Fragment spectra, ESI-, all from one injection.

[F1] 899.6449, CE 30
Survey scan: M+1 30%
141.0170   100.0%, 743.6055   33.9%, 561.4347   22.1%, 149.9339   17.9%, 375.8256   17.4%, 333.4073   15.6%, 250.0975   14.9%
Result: Not annotated. It comes off at 909 s.

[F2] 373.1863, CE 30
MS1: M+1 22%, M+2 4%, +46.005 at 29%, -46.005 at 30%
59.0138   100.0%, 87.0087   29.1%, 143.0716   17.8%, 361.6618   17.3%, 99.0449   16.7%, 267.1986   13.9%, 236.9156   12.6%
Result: Ion formula C18H29O8-; adduct and structure open. It comes off at 907 s.
Assigned peaks: 59.0138 = C2H3O2-; 87.0087 = C3H3O3-; 99.0449 = C5H7O2-; 143.0716 = C7H11O3-

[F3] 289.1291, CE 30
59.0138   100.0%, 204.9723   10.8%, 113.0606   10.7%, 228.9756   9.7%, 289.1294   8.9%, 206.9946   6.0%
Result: Ion formula C13H21O7-; adduct and structure open. It comes off at 908 s.
Assigned peaks: 59.0138 = C2H3O2-; 113.0606 = C6H9O2- loss of C7H12O5; 289.1294 = precursor

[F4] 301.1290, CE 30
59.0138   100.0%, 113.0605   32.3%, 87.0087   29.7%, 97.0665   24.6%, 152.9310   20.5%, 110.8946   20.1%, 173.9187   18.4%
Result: Ion formula C14H21O7-; adduct and structure open. It comes off at 908 s.
Assigned peaks: 59.0138 = C2H3O2-; 87.0087 = C3H3O3-; 97.0665 = C6H9O-; 113.0605 = C6H9O2- loss of C8H12O5

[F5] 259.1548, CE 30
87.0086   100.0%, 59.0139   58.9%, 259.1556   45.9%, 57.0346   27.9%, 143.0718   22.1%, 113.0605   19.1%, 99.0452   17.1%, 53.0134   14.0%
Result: Ion formula C13H23O5-; adduct and structure open. It comes off at 908 s.
Assigned peaks: 57.0346 = C3H5O-; 59.0139 = C2H3O2-; 87.0086 = C3H3O3- loss of C10H20O2; 99.0452 = C5H7O2- loss of C8H16O3; 113.0605 = C6H9O2- loss of C7H14O3; 143.0718 = C7H11O3- loss of C6H12O2; 259.1556 = precursor

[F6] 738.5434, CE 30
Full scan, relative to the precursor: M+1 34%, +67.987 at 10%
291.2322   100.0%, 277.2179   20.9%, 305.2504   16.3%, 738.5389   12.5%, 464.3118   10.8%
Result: Best ion formula, uncertain: C42H77NO7P-. It comes off at 908 s.
Assigned peaks: 277.2179 = C18H29O2-; 291.2322 = C19H31O2-; 738.5389 = precursor

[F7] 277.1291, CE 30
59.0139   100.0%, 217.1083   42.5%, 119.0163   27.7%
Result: Ion formula C12H21O7-; adduct and structure open. It comes off at 909 s.
Assigned peaks: 59.0139 = C2H3O2-; 217.1083 = C10H17O5- loss of C2H4O2

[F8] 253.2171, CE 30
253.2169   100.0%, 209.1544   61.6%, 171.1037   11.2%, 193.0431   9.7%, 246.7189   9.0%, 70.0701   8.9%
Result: Ion formula C16H29O2-; adduct and structure open. Possibly formed in the source. It comes off at 908 s.
Assigned peaks: 209.1544 = C13H21O2- loss of C3H8; 253.2169 = precursor

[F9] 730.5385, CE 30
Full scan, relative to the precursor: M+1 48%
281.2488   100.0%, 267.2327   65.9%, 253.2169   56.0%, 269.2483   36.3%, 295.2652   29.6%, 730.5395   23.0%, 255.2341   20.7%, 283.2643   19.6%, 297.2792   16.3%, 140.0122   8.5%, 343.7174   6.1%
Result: phosphatidylethanolamine; PE 35:1; C40H78NO8P; [M-H]-. Sum composition; the individual chains are not resolved. It comes off at 909 s.
Assigned peaks: 140.0122 = C2H7NO4P-; 253.2169 = C16H29O2-; 267.2327 = C17H31O2-; 269.2483 = C17H33O2-; 281.2488 = C18H33O2-; 283.2643 = C18H35O2-; 295.2652 = C19H35O2-; 297.2792 = C19H37O2-; 730.5395 = precursor

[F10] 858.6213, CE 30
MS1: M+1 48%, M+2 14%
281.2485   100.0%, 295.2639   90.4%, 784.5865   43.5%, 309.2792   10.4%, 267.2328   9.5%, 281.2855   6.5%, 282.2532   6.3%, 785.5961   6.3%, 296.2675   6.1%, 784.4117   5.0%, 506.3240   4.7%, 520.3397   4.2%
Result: Fragments are those of a phosphatidylcholine. Mass fits PC 18:1_19:1, C45H86NO8P, as [M+CH3COO]-. It comes off at 908 s.
Assigned peaks: 267.2328 = C17H31O2-; 281.2485 = C18H33O2-; 281.2855 = C19H37O-; 295.2639 = C19H35O2-; 309.2792 = C20H37O2-; 506.3240 = C25H49NO7P-; 520.3397 = C26H51NO7P-; 784.5865 = C44H83NO8P- loss of C3H6O2

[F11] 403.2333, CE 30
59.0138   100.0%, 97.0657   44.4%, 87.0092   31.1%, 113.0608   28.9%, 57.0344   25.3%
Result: Ion formula C20H35O8-; adduct and structure open. It comes off at 908 s.
Assigned peaks: 57.0344 = C3H5O-; 59.0138 = C2H3O2-; 87.0092 = C3H3O3-; 97.0657 = C6H9O-; 113.0608 = C6H9O2-

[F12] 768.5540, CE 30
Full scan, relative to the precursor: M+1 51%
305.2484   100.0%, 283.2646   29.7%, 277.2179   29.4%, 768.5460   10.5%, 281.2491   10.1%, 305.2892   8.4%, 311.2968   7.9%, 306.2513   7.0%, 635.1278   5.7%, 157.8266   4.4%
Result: Lipid PE 38:3 (C43H80NO8P, [M-H]-); chains and positions are not fixed. It comes off at 909 s.
Assigned peaks: 277.2179 = C18H29O2-; 281.2491 = C18H33O2-; 283.2646 = C18H35O2-; 305.2484 = C20H33O2-; 768.5460 = precursor

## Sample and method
Organism or sample type: Caenorhabditis elegans
Mass spectrometer: Thermo Orbitrap ID-X Tribrid
Genotype: osm-8(dr170) mutant
Medium: NGM plates with OP50, 51 mM NaCl
Material: whole worms (day 1 adults)
Method: negative mode lipidomics, C18
Time: day 1 adult
Sample: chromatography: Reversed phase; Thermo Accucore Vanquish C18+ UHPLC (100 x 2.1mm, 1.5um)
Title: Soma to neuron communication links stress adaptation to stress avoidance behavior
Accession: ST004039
